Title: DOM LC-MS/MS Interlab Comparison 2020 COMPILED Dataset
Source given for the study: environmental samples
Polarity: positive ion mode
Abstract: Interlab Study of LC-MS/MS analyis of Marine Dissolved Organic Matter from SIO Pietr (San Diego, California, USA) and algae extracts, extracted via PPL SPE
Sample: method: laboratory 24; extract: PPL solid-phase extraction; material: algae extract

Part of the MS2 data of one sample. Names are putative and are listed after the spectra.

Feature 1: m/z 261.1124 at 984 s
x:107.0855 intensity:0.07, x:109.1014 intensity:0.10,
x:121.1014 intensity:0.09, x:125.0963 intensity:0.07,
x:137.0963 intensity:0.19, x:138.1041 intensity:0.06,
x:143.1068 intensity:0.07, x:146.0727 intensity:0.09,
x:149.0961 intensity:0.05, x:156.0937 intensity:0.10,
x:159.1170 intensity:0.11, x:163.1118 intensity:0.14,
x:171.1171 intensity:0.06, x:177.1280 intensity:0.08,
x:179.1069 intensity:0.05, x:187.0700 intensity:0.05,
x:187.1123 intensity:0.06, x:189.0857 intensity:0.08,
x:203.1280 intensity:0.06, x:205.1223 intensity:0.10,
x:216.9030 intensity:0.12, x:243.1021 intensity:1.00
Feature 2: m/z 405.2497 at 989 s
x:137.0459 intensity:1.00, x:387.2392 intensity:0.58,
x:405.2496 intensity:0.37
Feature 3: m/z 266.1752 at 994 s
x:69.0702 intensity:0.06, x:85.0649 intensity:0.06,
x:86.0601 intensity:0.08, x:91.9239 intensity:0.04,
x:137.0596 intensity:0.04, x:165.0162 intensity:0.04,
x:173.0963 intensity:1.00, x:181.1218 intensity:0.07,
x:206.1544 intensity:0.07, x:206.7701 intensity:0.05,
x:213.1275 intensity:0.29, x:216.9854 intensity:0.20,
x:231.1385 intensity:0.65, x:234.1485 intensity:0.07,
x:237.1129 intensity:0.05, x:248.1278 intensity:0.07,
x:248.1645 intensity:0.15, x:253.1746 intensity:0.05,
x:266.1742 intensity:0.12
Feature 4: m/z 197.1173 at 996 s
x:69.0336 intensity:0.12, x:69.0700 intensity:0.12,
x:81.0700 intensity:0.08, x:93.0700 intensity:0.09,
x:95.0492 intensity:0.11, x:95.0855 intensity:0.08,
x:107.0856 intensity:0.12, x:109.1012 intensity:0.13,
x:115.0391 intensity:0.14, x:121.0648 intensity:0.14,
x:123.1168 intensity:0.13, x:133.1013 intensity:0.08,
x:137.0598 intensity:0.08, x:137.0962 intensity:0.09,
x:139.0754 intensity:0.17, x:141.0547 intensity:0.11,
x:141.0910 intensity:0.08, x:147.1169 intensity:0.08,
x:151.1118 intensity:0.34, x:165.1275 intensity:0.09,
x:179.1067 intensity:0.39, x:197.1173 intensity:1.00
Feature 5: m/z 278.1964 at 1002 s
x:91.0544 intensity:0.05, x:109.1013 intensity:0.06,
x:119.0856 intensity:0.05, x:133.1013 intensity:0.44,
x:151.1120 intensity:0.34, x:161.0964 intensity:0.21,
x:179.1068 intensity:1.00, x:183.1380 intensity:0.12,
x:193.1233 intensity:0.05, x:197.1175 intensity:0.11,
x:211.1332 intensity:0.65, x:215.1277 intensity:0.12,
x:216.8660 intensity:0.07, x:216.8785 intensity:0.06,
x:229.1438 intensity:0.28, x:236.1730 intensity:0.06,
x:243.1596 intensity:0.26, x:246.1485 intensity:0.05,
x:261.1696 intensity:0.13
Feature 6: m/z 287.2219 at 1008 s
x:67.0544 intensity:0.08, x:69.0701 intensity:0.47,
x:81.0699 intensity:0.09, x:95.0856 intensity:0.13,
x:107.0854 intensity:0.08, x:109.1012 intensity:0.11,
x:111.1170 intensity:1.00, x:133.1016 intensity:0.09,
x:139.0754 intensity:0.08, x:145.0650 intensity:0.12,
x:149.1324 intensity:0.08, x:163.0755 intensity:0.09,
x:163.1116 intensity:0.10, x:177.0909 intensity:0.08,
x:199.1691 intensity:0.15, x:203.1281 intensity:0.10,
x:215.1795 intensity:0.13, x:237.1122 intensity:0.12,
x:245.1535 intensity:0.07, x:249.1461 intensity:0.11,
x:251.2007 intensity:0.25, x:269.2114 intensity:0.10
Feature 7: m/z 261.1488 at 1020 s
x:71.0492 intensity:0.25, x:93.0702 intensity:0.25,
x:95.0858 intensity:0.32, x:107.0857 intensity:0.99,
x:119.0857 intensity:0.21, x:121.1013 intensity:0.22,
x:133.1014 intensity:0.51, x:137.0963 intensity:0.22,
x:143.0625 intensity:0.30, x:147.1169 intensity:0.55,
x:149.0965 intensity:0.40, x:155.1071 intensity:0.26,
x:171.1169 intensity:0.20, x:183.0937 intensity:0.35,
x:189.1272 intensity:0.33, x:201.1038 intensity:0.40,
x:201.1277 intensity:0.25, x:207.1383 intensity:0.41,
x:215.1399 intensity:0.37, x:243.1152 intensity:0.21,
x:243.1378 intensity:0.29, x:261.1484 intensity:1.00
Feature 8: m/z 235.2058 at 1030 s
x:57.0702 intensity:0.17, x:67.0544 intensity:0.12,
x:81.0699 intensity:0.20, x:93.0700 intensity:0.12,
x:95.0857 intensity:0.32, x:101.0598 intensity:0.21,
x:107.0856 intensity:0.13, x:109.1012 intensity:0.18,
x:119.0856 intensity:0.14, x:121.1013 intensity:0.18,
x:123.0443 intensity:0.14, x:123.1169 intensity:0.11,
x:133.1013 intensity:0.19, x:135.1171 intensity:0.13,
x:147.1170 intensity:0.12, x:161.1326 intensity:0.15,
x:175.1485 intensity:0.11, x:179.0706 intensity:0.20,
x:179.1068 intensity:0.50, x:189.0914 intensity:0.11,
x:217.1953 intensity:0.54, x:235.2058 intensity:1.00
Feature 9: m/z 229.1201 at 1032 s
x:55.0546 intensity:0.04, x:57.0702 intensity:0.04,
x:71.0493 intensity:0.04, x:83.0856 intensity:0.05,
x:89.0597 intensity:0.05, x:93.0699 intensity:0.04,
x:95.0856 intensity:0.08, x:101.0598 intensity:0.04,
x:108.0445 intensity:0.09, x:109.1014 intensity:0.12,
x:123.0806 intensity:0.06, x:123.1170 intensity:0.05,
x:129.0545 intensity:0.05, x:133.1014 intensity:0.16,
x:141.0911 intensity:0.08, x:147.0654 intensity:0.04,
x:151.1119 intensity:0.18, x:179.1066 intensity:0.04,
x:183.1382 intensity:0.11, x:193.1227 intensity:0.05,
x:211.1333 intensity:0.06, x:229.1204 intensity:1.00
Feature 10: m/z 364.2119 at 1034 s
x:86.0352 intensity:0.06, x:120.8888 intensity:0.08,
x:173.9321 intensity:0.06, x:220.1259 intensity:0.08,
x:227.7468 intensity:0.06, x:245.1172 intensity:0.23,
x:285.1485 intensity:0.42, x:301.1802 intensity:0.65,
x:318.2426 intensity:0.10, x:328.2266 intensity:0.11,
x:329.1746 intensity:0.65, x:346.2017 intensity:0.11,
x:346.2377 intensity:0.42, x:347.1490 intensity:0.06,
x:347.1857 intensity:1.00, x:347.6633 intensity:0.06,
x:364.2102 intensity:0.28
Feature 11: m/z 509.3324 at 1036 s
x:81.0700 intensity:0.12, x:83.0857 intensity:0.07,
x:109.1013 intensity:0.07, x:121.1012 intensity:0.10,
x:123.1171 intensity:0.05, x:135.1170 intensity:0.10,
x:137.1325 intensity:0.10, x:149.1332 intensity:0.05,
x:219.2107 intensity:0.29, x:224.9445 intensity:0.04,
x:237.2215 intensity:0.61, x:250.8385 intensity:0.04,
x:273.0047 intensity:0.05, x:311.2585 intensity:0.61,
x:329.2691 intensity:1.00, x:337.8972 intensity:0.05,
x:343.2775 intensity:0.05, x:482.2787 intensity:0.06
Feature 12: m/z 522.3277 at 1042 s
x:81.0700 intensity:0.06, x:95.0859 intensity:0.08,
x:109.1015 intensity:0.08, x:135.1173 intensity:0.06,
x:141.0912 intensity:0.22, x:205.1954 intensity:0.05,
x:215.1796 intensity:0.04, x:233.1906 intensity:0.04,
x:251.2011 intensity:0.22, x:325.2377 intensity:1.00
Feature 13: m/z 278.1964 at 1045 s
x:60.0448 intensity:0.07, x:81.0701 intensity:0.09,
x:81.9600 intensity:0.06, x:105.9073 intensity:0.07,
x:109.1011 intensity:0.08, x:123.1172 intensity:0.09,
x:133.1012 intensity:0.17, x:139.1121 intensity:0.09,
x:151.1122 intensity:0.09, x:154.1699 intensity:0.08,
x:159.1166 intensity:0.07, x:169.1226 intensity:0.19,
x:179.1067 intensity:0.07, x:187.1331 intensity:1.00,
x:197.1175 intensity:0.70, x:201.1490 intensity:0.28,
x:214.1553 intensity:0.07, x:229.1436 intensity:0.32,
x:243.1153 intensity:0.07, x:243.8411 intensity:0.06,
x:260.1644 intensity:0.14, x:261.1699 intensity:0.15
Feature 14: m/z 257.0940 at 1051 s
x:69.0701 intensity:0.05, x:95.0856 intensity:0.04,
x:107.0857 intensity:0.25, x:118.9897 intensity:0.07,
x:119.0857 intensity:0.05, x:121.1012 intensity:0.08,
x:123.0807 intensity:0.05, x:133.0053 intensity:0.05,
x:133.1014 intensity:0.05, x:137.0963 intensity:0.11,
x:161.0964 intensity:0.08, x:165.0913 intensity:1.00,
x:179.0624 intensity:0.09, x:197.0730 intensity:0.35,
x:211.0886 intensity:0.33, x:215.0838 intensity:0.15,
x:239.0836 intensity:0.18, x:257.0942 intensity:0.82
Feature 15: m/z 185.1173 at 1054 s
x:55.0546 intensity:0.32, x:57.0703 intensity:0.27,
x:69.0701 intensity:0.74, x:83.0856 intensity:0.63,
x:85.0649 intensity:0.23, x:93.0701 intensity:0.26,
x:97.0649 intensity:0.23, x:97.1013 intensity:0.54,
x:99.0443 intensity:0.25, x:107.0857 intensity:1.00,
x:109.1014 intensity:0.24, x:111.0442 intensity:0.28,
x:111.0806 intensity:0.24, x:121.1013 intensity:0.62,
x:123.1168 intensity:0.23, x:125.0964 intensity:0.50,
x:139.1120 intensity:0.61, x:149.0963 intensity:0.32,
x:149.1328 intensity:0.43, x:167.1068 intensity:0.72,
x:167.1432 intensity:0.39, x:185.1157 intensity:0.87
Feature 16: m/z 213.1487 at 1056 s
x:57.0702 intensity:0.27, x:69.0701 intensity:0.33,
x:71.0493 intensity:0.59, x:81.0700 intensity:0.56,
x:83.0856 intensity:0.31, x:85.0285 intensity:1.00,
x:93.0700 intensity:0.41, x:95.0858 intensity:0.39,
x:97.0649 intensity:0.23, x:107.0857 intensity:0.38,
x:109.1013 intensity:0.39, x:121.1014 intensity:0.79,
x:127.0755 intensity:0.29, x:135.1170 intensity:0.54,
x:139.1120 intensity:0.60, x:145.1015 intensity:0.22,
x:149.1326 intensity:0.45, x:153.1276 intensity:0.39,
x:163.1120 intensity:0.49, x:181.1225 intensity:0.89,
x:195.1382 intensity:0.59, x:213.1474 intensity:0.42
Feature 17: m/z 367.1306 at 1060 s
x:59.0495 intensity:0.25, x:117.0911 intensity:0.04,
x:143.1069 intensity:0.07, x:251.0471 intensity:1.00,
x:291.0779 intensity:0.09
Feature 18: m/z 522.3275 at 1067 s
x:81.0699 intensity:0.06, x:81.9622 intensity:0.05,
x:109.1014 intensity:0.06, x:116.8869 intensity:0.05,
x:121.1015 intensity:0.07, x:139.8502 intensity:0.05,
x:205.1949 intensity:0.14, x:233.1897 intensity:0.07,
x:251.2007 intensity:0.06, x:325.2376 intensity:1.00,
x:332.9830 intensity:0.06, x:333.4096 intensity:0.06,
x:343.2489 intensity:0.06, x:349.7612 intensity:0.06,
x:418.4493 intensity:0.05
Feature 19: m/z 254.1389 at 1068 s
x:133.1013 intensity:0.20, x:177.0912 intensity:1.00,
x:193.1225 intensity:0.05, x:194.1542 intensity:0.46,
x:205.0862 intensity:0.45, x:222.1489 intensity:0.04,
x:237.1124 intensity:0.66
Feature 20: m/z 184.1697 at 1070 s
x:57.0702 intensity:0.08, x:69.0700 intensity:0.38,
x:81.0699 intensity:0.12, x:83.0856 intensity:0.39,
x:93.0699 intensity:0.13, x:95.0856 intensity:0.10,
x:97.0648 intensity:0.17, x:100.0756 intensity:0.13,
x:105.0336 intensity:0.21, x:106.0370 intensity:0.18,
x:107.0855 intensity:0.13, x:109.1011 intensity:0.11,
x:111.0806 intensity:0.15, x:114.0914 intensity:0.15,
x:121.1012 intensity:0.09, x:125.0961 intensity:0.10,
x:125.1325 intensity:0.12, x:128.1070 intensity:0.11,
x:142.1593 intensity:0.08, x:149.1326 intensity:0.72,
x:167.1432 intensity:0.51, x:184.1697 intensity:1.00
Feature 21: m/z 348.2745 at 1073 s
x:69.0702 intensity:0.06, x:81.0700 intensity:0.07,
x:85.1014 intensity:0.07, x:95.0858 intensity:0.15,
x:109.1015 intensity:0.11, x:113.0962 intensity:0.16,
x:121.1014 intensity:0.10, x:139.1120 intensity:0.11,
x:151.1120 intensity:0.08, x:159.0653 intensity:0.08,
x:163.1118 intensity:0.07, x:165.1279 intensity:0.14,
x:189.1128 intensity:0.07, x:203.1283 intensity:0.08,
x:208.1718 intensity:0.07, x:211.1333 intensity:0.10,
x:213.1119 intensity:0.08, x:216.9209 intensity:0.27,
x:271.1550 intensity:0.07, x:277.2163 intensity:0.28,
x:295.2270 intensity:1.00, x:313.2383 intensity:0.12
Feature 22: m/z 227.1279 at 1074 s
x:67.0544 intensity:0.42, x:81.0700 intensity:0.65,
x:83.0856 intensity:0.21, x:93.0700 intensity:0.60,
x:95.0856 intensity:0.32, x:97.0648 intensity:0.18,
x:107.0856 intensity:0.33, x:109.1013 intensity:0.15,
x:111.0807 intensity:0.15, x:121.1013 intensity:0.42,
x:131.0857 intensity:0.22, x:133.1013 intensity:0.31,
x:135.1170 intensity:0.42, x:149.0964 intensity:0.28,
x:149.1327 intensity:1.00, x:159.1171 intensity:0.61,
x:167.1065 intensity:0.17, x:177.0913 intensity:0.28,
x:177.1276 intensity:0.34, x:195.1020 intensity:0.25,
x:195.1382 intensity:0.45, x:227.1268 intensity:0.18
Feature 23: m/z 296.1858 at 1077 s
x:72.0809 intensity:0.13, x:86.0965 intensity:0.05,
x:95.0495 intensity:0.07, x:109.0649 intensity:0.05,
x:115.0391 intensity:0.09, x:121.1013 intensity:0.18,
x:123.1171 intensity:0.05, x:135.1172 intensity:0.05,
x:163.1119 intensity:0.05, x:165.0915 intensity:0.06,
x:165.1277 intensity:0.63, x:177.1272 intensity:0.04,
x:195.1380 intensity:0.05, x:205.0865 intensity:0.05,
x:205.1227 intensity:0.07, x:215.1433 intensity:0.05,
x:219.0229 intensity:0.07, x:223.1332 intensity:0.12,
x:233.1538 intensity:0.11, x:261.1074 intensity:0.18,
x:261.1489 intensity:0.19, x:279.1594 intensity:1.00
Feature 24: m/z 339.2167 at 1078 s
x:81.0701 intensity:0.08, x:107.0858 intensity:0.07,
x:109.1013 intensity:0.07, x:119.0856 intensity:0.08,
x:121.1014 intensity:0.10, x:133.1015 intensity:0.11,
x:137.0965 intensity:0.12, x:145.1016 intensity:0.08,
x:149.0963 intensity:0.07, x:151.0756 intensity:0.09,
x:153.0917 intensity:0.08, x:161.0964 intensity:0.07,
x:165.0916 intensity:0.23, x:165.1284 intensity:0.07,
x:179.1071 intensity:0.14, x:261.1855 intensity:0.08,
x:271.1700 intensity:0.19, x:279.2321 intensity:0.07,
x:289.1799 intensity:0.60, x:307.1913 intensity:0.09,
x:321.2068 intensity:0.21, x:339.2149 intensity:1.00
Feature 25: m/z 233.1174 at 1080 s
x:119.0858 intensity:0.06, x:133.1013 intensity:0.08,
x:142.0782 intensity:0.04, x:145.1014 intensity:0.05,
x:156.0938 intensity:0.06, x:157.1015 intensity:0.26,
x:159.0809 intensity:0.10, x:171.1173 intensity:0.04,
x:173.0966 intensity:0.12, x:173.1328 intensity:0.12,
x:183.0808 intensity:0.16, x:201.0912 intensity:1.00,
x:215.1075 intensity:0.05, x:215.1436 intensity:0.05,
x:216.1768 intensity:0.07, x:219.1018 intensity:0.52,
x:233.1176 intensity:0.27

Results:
1 (261.1124): Composition C15H17O4+; not identified further.
Peak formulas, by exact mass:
- 243.1021: C15H15O3+ loss of H2O
- 205.1223: C13H17O2+ loss of C2O2
- 187.1123: C13H15O+ loss of C2H2O3
- 179.1069: C11H15O2+ loss of C4H2O2
- 177.1280: C12H17O+ loss of C3O3
- 171.1171: C13H15+ loss of C2H2O4
- 163.1118: C11H15O+ loss of C4H2O3
- 159.1170: C12H15+
- 149.0961: C10H13O+
- 137.0963: C9H13O+
- 125.0963: C8H13O+
- 109.1014: C8H13+
- 107.0855: C8H11+
2 (405.2497): C21H33N4O4+; most likely C21H32N4O4 as [M+H]+. No structure assigned.
Ranked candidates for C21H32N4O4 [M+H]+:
- O=C(O)CCCCCCCCCCCCCCC(=O)n1cnc2c(=O)[nH]cnc21 (in silico): 0.07
- CCCCCCC(C(=O)CCCCCCCC(=O)O)n1cnc2c(=O)[nH]cnc21 (in silico): 0.03
- not listed: 0.90
Peak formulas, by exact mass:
- 405.2496: C21H33N4O4+ (precursor)
- 387.2392: C21H31N4O3+ loss of H2O
- 137.0459: C5H5N4O+
3 (266.1752): Composition C15H24NO3+; not identified further.
Peak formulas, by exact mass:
- 266.1742: C15H24NO3+ (precursor)
- 248.1645: C15H22NO2+ loss of H2O
- 234.1485: C14H20NO2+ loss of CH4O
- 231.1385: C15H19O2+ loss of H2O + NH3
- 213.1275: C15H17O+ loss of 2 H2O + NH3
- 206.1544: C13H20NO+ loss of C2H4O2
- 181.1218: C11H17O2+ loss of C4H7NO
- 173.0963: C12H13O+ loss of C3H11NO2
- 137.0596: C8H9O2+
- 85.0649: C5H9O+
- 69.0702: C5H9+
4 (197.1173): Level 3: related to the [M+H-H2O]+ ion of 5-(6-Methyl-6-hydroxyheptyl)furan-2(5H)-one, CC(C)(O)CCCCCC1C=CC(=O)O1, with +O -CH2 (+1.9793 Da). Ion formula C11H17O3+. The formula is firmer than the structure.
Peak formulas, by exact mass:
- 197.1173: C11H17O3+ (precursor)
- 179.1067: C11H15O2+ loss of H2O
- 151.1118: C10H15O+ loss of CH2O2
- 141.0547: C7H9O3+ loss of C4H8
- 139.0754: C8H11O2+ loss of C3H6O
- 137.0962: C9H13O+ loss of C2H4O2
- 137.0598: C8H9O2+ loss of C3H8O
- 133.1013: C10H13+ loss of CH2O2 + H2O
- 123.1168: C9H15+ loss of C2H2O3
- 121.0648: C8H9O+ loss of C3H8O2
- 115.0391: C5H7O3+ loss of C6H10
- 109.1012: C8H13+ loss of C3H4O3
- 107.0856: C8H11+ loss of C3H6O3
- 95.0855: C7H11+
- 95.0492: C6H7O+
- 93.0700: C7H9+
- 81.0700: C6H9+
- 69.0700: C5H9+
- 69.0336: C4H5O+
5 (278.1964): C13H28NO5+; most likely C13H24O5 as [M+NH4]+. No structure assigned.
Peak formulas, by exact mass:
- 261.1696: C13H25O5+ loss of NH3
- 243.1596: C13H23O4+ loss of H2O + NH3
- 229.1438: C12H21O4+ loss of CH7NO
- 215.1277: C11H19O4+ loss of C2H9NO
- 211.1332: C12H19O3+ loss of CH9NO2
- 197.1175: C11H17O3+ loss of C2H11NO2
- 193.1233: C12H17O2+ loss of CH11NO3
- 183.1380: C11H19O2+ loss of C2H9NO3
- 179.1068: C11H15O2+ loss of C2H13NO3
- 161.0964: C11H13O+
- 151.1120: C10H15O+
- 133.1013: C10H13+
- 119.0856: C9H11+
- 109.1013: C8H13+
- 91.0544: C7H7+
6 (287.2219): C16H31O4+; most likely C16H30O4 as [M+H]+. No structure assigned.
Ranked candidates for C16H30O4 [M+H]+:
- 2,2,4-Trimethyl-1,3-pentadienol diisobutyrate, CC(C)C(=O)OCC(C)(C)C(OC(=O)C(C)C)C(C)C: 0.27
- not listed: 0.73
Peak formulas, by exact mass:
- 269.2114: C16H29O3+ loss of H2O
- 251.2007: C16H27O2+ loss of 2 H2O
- 215.1795: C16H23+ loss of H8O4
- 203.1281: C10H19O4+ loss of C6H12
- 199.1691: C12H23O2+ loss of C4H8O2
- 149.1324: C11H17+
- 139.0754: C8H11O2+
- 133.1016: C10H13+
- 111.1170: C8H15+
- 109.1012: C8H13+
- 107.0854: C8H11+
- 95.0856: C7H11+
- 81.0699: C6H9+
- 69.0701: C5H9+
- 67.0544: C5H7+
7 (261.1488): Composition C16H21O3+; not identified further.
Peak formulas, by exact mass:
- 261.1484: C16H21O3+ (precursor)
- 243.1378: C16H19O2+ loss of H2O
- 207.1383: C13H19O2+ loss of C3H2O
- 201.1277: C14H17O+ loss of C2H4O2
- 189.1272: C13H17O+ loss of C3H4O2
- 171.1169: C13H15+ loss of C3H6O3
- 155.1071: C9H15O2+
- 149.0965: C10H13O+
- 147.1169: C11H15+
- 137.0963: C9H13O+
- 133.1014: C10H13+
- 119.0857: C9H11+
- 107.0857: C8H11+
- 95.0858: C7H11+
- 93.0702: C7H9+
- 71.0492: C4H7O+
8 (235.2058): Composition C16H27O+; not identified further.
Peak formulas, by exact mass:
- 235.2058: C16H27O+ (precursor)
- 217.1953: C16H25+ loss of H2O
- 175.1485: C13H19+ loss of C3H8O
- 161.1326: C12H17+ loss of C4H10O
- 147.1170: C11H15+ loss of C5H12O
- 135.1171: C10H15+
- 133.1013: C10H13+
- 123.1169: C9H15+
- 119.0856: C9H11+
- 109.1012: C8H13+
- 107.0856: C8H11+
- 95.0857: C7H11+
- 93.0700: C7H9+
- 81.0699: C6H9+
- 67.0544: C5H7+
- 57.0702: C4H9+
9 (229.1201): Composition C13H18NaO2+; not identified further. Another ion of the same compound would help confirm this.
Peak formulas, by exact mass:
- 229.1204: C13H18NaO2+ (precursor)
- 193.1227: C12H17O2+ loss of CHNa
- 179.1066: C11H15O2+ loss of C2H3Na
- 151.1119: C10H15O+ loss of C3H3NaO
- 141.0911: C8H13O2+ loss of C5H5Na
- 133.1014: C10H13+ loss of C3H5NaO2
- 123.1170: C9H15+
- 123.0806: C8H11O+
- 109.1014: C8H13+
- 101.0598: C5H9O2+
- 95.0856: C7H11+
- 93.0699: C7H9+
- 83.0856: C6H11+
- 71.0493: C4H7O+
- 57.0702: C4H9+
- 55.0546: C4H7+
10 (364.2119): Composition C20H30NO5+; not identified further.
Peak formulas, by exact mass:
- 364.2102: C20H30NO5+ (precursor)
- 347.1857: C20H27O5+ loss of NH3
- 346.2017: C20H28NO4+ loss of H2O
- 329.1746: C20H25O4+ loss of H2O + NH3
- 301.1802: C19H25O3+ loss of CH5NO2
- 285.1485: C18H21O3+ loss of C2H9NO2
- 245.1172: C15H17O3+
11 (509.3324): C25H49O10+; most likely C25H48O10 as [M+H]+. No structure assigned.
Peak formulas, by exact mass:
- 329.2691: C19H37O4+
- 311.2585: C19H35O3+
- 237.2215: C16H29O+
- 219.2107: C16H27+
- 149.1332: C11H17+
- 137.1325: C10H17+
- 135.1170: C10H15+
- 123.1171: C9H15+
- 109.1013: C8H13+
- 83.0857: C6H11+
- 81.0700: C6H9+
12 (522.3277): C25H48NO10+; most likely C25H44O10 as [M+NH4]+. No structure assigned.
Peak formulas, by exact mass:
- 325.2377: C19H33O4+
- 251.2011: C16H27O2+
- 233.1906: C16H25O+
- 215.1796: C16H23+
- 205.1954: C15H25+
- 141.0912: C8H13O2+
- 135.1173: C10H15+
- 109.1015: C8H13+
- 95.0859: C7H11+
- 81.0700: C6H9+
13 (278.1964): Composition C13H28NO5+; not identified further.
Peak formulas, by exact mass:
- 261.1699: C13H25O5+ loss of NH3
- 229.1436: C12H21O4+ loss of CH7NO
- 201.1490: C11H21O3+ loss of C2H7NO2
- 197.1175: C11H17O3+ loss of C2H11NO2
- 187.1331: C10H19O3+ loss of C3H9NO2
- 179.1067: C11H15O2+ loss of C2H13NO3
- 169.1226: C10H17O2+
- 159.1166: C12H15+
- 151.1122: C10H15O+
- 139.1121: C9H15O+
- 133.1012: C10H13+
- 123.1172: C9H15+
- 109.1011: C8H13+
- 81.0701: C6H9+
14 (257.0940): Composition C13H18ClO3+; not identified further.
Peak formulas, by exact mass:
- 257.0942: C13H18ClO3+ (precursor)
- 239.0836: C13H16ClO2+ loss of H2O
- 215.0838: C11H16ClO2+ loss of C2H2O
- 211.0886: C12H16ClO+ loss of CH2O2
- 197.0730: C11H14ClO+ loss of C2H4O2
- 179.0624: C11H12Cl+ loss of C2H6O3
- 165.0913: C10H13O2+ loss of C3H5ClO
- 161.0964: C11H13O+ loss of C2H5ClO2
- 137.0963: C9H13O+
- 133.1014: C10H13+
- 133.0053: C5H6ClO2+
- 123.0807: C8H11O+
- 119.0857: C9H11+
- 118.9897: C4H4ClO2+
- 107.0857: C8H11+
- 95.0856: C7H11+
- 69.0701: C5H9+
15 (185.1173): Unknown.
16 (213.1487): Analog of Methyl jasmonate (CCC=CCC1C(=O)CCC1CC(=O)OC); mass difference -12.0000, -C. Likely C12H20O3, observed as [M+H]+. The scaffold is a hypothesis.
Peak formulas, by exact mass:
- 213.1474: C12H21O3+ (precursor)
- 195.1382: C12H19O2+ loss of H2O
- 181.1225: C11H17O2+ loss of CH4O
- 163.1120: C11H15O+ loss of CH6O2
- 153.1276: C10H17O+ loss of C2H4O2
- 149.1326: C11H17+ loss of CH2O2 + H2O
- 139.1120: C9H15O+ loss of C3H6O2
- 135.1170: C10H15+ loss of C2H6O3
- 109.1013: C8H13+
- 107.0857: C8H11+
- 97.0649: C6H9O+
- 95.0858: C7H11+
- 93.0700: C7H9+
- 83.0856: C6H11+
- 81.0700: C6H9+
- 71.0493: C4H7O+
- 69.0701: C5H9+
- 57.0702: C4H9+
17 (367.1306): C18H24O6P+; most likely C18H23O6P as [M+H]+. No structure assigned.
Peak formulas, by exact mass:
- 291.0779: C15H16O4P+ loss of C3H8O2
- 251.0471: C12H12O4P+
- 143.1069: C8H15O2+
- 117.0911: C6H13O2+
- 59.0495: C3H7O+
18 (522.3275): C25H48NO10+; most likely C25H44O10 as [M+NH4]+. No structure assigned.
Peak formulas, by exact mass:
- 343.2489: C19H35O5+
- 325.2376: C19H33O4+
- 251.2007: C16H27O2+
- 233.1897: C16H25O+
- 205.1949: C15H25+
- 109.1014: C8H13+
- 81.0699: C6H9+
19 (254.1389): Composition C13H20NO4+; not identified further. Class: Benzene and substituted derivatives.
Peak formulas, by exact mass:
- 237.1124: C13H17O4+ loss of NH3
- 205.0862: C12H13O3+ loss of CH7NO
- 193.1225: C12H17O2+ loss of CH3NO2
- 177.0912: C11H13O2+ loss of C2H7NO2
- 133.1013: C10H13+
20 (184.1697): Composition C11H22NO+; not identified further.
Ranked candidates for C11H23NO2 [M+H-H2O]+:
- 3-hydroxyundecanamide, CCCCCCCCC(O)CC(N)=O: 0.05
- not listed: 0.95
Peak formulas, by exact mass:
- 184.1697: C11H22NO+ (precursor)
- 167.1432: C11H19O+ loss of NH3
- 149.1326: C11H17+ loss of H2O + NH3
- 142.1593: C9H20N+ loss of C2H2O
- 128.1070: C7H14NO+ loss of C4H8
- 125.1325: C9H17+ loss of C2H5NO
- 125.0961: C8H13O+ loss of C3H9N
- 114.0914: C6H12NO+ loss of C5H10
- 111.0806: C7H11O+ loss of C4H11N
- 109.1011: C8H13+ loss of C3H9NO
- 107.0855: C8H11+ loss of C3H11NO
- 100.0756: C5H10NO+ loss of C6H12
- 97.0648: C6H9O+ loss of C5H13N
- 95.0856: C7H11+ loss of C4H11NO
- 93.0699: C7H9+ loss of C4H13NO
- 83.0856: C6H11+
- 81.0699: C6H9+
- 69.0700: C5H9+
- 57.0702: C4H9+
21 (348.2745): C18H38NO5+; most likely C18H34O5 as [M+NH4]+. No structure assigned. Class: Fatty Acyls.
Peak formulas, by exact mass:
- 313.2383: C18H33O4+ loss of H2O + NH3
- 295.2270: C18H31O3+ loss of 2 H2O + NH3
- 277.2163: C18H29O2+ loss of H9NO3
- 203.1283: C10H19O4+
- 189.1128: C9H17O4+
- 165.1279: C11H17O+
- 163.1118: C11H15O+
- 159.0653: C7H11O4+
- 151.1120: C10H15O+
- 139.1120: C9H15O+
- 113.0962: C7H13O+
- 109.1015: C8H13+
- 95.0858: C7H11+
- 85.1014: C6H13+
- 81.0700: C6H9+
- 69.0702: C5H9+
22 (227.1279): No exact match. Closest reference: Dodecanedioic acid, O=C(O)CCCCCCCCCCC(=O)O ([M+H]+ 231.1591), shifted by -4.0313 (-H4). So [M+H]+ of C12H18O4. The link is tentative.
Peak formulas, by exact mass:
- 227.1268: C12H19O4+ (precursor)
- 149.1327: C11H17+ loss of CH2O4
- 135.1170: C10H15+ loss of C2H4O4
- 133.1013: C10H13+ loss of C2H6O4
- 131.0857: C10H11+ loss of C2H8O4
- 111.0807: C7H11O+
- 109.1013: C8H13+
- 107.0856: C8H11+
- 97.0648: C6H9O+
- 95.0856: C7H11+
- 93.0700: C7H9+
- 83.0856: C6H11+
- 81.0700: C6H9+
- 67.0544: C5H7+
23 (296.1858): Composition C16H26NO4+; not identified further.
Peak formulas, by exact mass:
- 279.1594: C16H23O4+ loss of NH3
- 261.1489: C16H21O3+ loss of H2O + NH3
- 233.1538: C15H21O2+ loss of CH5NO2
- 223.1332: C13H19O3+ loss of C3H7NO
- 215.1433: C15H19O+ loss of CH7NO3
- 205.1227: C13H17O2+ loss of C3H9NO2
- 195.1380: C12H19O2+
- 177.1272: C12H17O+
- 165.1277: C11H17O+
- 165.0915: C10H13O2+
- 163.1119: C11H15O+
- 135.1172: C10H15+
- 123.1171: C9H15+
- 115.0391: C5H7O3+
- 109.0649: C7H9O+
- 95.0495: C6H7O+
24 (339.2167): No confident match or formula.
25 (233.1174): Composition C14H17O3+; not identified further.
Peak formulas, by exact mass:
- 233.1176: C14H17O3+ (precursor)
- 219.1018: C13H15O3+ loss of CH2
- 215.1075: C14H15O2+ loss of H2O
- 201.0912: C13H13O2+ loss of CH4O
- 183.0808: C13H11O+ loss of CH6O2
- 173.0966: C12H13O+ loss of C2H4O2
- 171.1173: C13H15+ loss of CH2O3
- 159.0809: C11H11O+ loss of C3H6O2
- 157.1015: C12H13+ loss of C2H4O3
- 145.1014: C11H13+ loss of C3H4O3
- 133.1013: C10H13+
- 119.0858: C9H11+
